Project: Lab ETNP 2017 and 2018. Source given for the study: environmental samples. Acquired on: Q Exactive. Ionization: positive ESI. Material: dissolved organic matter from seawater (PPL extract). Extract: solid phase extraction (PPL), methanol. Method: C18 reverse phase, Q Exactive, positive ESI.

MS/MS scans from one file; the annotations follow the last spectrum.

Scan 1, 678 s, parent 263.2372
79.0545; 7 C6H7+ | 81.0701; 50 C6H9+ | 83.0857; 10 C6H11+ | 91.0543; 8 C7H7+ | 93.0700; 11 C7H9+ | 95.0856; 53 C7H11+ | 105.0702; 8 C8H9+ | 107.0855; 11 C8H11+ | 109.1013; 37 C8H13+ | 119.0857; 8 C9H11+ | 121.1014; 18 | 123.1170; 21 C9H15+ | 133.1014; 14 C10H13+ | 135.1166; 11 C10H15+ | 137.1321; 7 C10H17+ | 147.1172; 10 C11H15+ | 149.1330; 11 C11H17+ | 161.1326; 11 C12H17+ | 163.1484; 12 C12H19+ | 175.1483; 8 C13H19+ | 245.2267; 34 C18H29+ | 263.2373; 100 precursor
Scan 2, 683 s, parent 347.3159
85.1014; 16 C6H13+ | 89.0598; 100 | 107.0704; 6 C4H11O3+ | 133.0861; 17 | 151.0967; 28 C6H15O4+
Scan 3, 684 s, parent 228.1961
81.0701; 41 C6H9+ | 83.0857; 37 C6H11+ | 93.0700; 13 C7H9+ | 95.0856; 100 C7H11+ | 97.0649; 9 C6H9O+ | 97.1013; 26 C7H13+ | 105.0700; 7 C8H9+ | 107.0856; 8 C8H11+ | 109.1013; 66 C8H13+ | 111.0805; 10 C7H11O+ | 119.0857; 17 C9H11+ | 123.1169; 9 C9H15+ | 133.1013; 22 C10H13+ | 135.1169; 6 C10H15+ | 137.0962; 9 | 147.1169; 12 C11H15+ | 149.1326; 8 C11H17+ | 151.1483; 11 C11H19+ | 175.1483; 68 C13H19+ | 193.1588; 28 C13H21O+ | 211.1695; 9 C13H23O2+ | 228.1964; 12 precursor
Scan 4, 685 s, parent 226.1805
79.0545; 23 C6H7+ | 81.0701; 93 C6H9+ | 83.0857; 20 C6H11+ | 91.0543; 15 C7H7+ | 93.0700; 39 C7H9+ | 95.0856; 85 C7H11+ | 97.0649; 14 C6H9O+ | 107.0856; 63 C8H11+ | 109.1013; 15 C8H13+ | 117.9798; 15 | 121.1012; 26 | 131.0857; 46 C10H11+ | 144.1384; 10 | 147.1169; 18 C11H15+ | 149.1326; 25 C11H17+ | 161.9698; 16 | 163.1483; 33 C12H19+ | 173.1327; 100 C13H17+ | 180.1747; 15 C12H22N+ | 191.1432; 27 C13H19O+ | 209.1538; 25 C13H21O2+ | 226.1807; 39 precursor
Scan 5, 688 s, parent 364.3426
83.0857; 4 | 85.1013; 17 C6H13+ | 89.0598; 100 | 97.1014; 3 | 107.0704; 7 C4H11O3+ | 133.0860; 29 | 149.0236; 54 | 150.0269; 29 | 151.0966; 63 C6H15O4+ | 347.3167; 17 C20H43O4+
Scan 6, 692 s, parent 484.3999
81.0701; 25 C6H9+ | 83.0857; 11 C6H11+ | 95.0856; 32 C7H11+ | 97.1013; 12 C7H13+ | 109.1013; 74 C8H13+ | 119.0857; 11 C9H11+ | 123.1170; 12 C9H15+ | 133.1012; 10 C10H13+ | 137.0964; 7 C9H13O+ | 147.1172; 8 C11H15+ | 155.1067; 35 C9H15O2+ | 172.1334; 100 C9H18NO2+ | 173.1174; 93 C9H17O3+ | 175.1484; 17 C13H19+ | 189.1637; 9 C14H21+ | 193.1591; 11 C13H21O+ | 197.1905; 8 C13H25O+ | 200.1647; 9 C11H22NO2+ | 228.1963; 23 C13H26NO2+ | 257.2116; 12 C15H29O3+ | 263.2374; 8 C18H31O+ | 298.2737; 7 C18H36NO2+
Scan 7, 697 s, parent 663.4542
327.0785; 28 | 383.1411; 44 C22H24O4P+ | 439.2037; 63 C26H32O4P+ | 495.2665; 100 C30H40O4P+ | 551.3290; 57 C34H48O4P+ | 607.3919; 33 C38H56O4P+ | 663.4538; 8 precursor
Scan 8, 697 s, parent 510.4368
81.0703; 5 C6H9+ | 83.0857; 6 C6H11+ | 85.1014; 20 C6H13+ | 89.0599; 100 | 95.0857; 6 C7H11+ | 97.0649; 4 C6H9O+ | 97.1015; 9 C7H13+ | 109.1016; 9 C8H13+ | 111.1175; 4 | 117.0912; 4 | 121.1015; 5 | 123.1174; 4 | 133.0861; 51 | 163.0757; 4 | 177.1125; 16 | 221.1183; 5 | 283.1755; 14 C12H27O7+ | 299.2969; 4 | 343.3239; 4 | 457.4044; 5 | 475.4120; 5 | 493.4120; 20 C27H57O7+
Scan 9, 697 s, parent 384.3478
81.0701; 4 | 95.0856; 6 C7H11+ | 97.1012; 3 | 109.1013; 21 C8H13+ | 155.1068; 10 C9H15O2+ | 172.1335; 20 C9H18NO2+ | 173.1175; 28 C9H17O3+ | 198.1497; 3 | 198.1846; 3 | 226.2169; 100 C14H28NO+ | 244.2276; 16 C14H30NO2+ | 338.3412; 5 C22H44NO+
Scan 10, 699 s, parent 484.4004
81.0701; 14 C6H9+ | 83.0857; 11 C6H11+ | 85.1014; 10 C6H13+ | 95.0856; 25 C7H11+ | 97.1013; 8 C7H13+ | 109.1014; 24 C8H13+ | 119.0859; 3 | 121.1011; 3 | 123.1168; 7 C9H15+ | 133.1015; 6 C10H13+ | 135.1169; 5 C10H15+ | 172.1334; 11 C9H18NO2+ | 173.1179; 8 C9H17O3+ | 175.1484; 5 C13H19+ | 183.1746; 4 C12H23O+ | 210.1853; 10 C13H24NO+ | 228.1963; 6 C13H26NO2+ | 257.2115; 100 C15H29O3+ | 271.2278; 4 | 285.2427; 5 C17H33O3+ | 299.2576; 4 C18H35O3+ | 313.2741; 72 C19H37O3+
Scan 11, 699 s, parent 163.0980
81.0450; 30 C4H5N2+ | 82.0528; 24 | 95.0605; 12 C5H7N2+ | 97.0761; 12 C5H9N2+ | 105.0337; 7 | 121.0760; 4 C7H9N2+ | 122.0714; 100 C6H8N3+ | 123.0792; 21 C6H9N3+• | 136.0871; 44 C7H10N3+ | 140.0820; 15 | 163.0980; 81 precursor
Scan 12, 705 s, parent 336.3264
81.0701; 81 C6H9+ | 83.0857; 48 C6H11+ | 93.0700; 22 C7H9+ | 95.0856; 100 C7H11+ | 97.1013; 48 C7H13+ | 100.0758; 15 C5H10NO+ | 107.0856; 17 C8H11+ | 109.1014; 57 C8H13+ | 111.1168; 14 C8H15+ | 114.0916; 14 C6H12NO+ | 119.0857; 17 C9H11+ | 121.1013; 28 | 123.1170; 27 C9H15+ | 133.1013; 23 C10H13+ | 135.1169; 26 C10H15+ | 137.1326; 13 C10H17+ | 147.1169; 19 C11H15+ | 149.1327; 13 C11H17+ | 161.1326; 16 C12H17+ | 301.2895; 39 C22H37+ | 319.3000; 59 C22H39O+ | 336.3265; 26 precursor

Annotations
1 (263.2372): The ion is C18H31O+. Class: Fatty Acyls.
2 (347.3159): The ion is C20H43O4+. Class: Organooxygen compounds.
3 (228.1961): The ion is C13H26NO2+. Class: Fatty Acyls.
4 (226.1805): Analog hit: Brassylic acid | O=C(O)CCCCCCCCCCCC(=O)O | [M+H-H2O]+ | delta -0.9840 | +HN -O. Ion formula C13H24NO2+. Reads as O replaced by NH (such as acid to amide). The scaffold is a hypothesis.
5 (364.3426): Ion C20H46NO4+, likely [M+NH4]+ of C20H42O4; structure open. Class: Organooxygen compounds.
Possible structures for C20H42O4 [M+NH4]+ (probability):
  2-[2-(2-tetradecoxyethoxy)ethoxy]ethanol, CCCCCCCCCCCCCCOCCOCCOCCO (0.30)
  not listed (0.70)
6 (484.3999): Tentative composition C28H54NO5+.
7 (663.4542): Level 2: Tris(2,4-di-tert-butylphenyl)phosphate | C42H63O4P | [M+H]+ | CC(C)(C)c1ccc(OP(=O)(Oc2ccc(C(C)(C)C)cc2C(C)(C)C)Oc2ccc(C(C)(C)C)cc2C(C)(C)C)c(C(C)(C)C)c1. Belongs to Organic acids and derivatives > Organic phosphoric acids and derivatives.
8 (510.4368): Ion C27H60NO7+, likely [M+NH4]+ of C27H56O7; structure open. Class: Organooxygen compounds.
Possible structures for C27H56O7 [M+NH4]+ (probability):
  CCCCCCCCCCCCCCCOCCOCCOCCOCCOCCOCCO (0.50)
  not listed (0.50)
9 (384.3478): Ion C23H46NO3+, likely [M+H]+ of C23H45NO3; structure open.
Possible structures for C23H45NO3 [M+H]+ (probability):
  12-(undecanoylamino)dodecanoic acid, CCCCCCCCCCC(=O)NCCCCCCCCCCCC(=O)O (0.06)
  CCCCCCCCC(=O)NCCCCCCCCCCCCCC(=O)O (in silico) (0.04)
  [(3R)-1-amino-1-oxotetradecan-3-yl] nonanoate, CCCCCCCCCCCC(CC(N)=O)OC(=O)CCCCCCCC (0.03)
  not listed (0.87)
10 (484.4004): The ion is C28H54NO5+. Class: Glycerolipids.
11 (163.0980): The ion is C8H11N4+.
12 (336.3264): Ion C22H42NO+, likely [M+H]+ of C22H41NO; structure open.
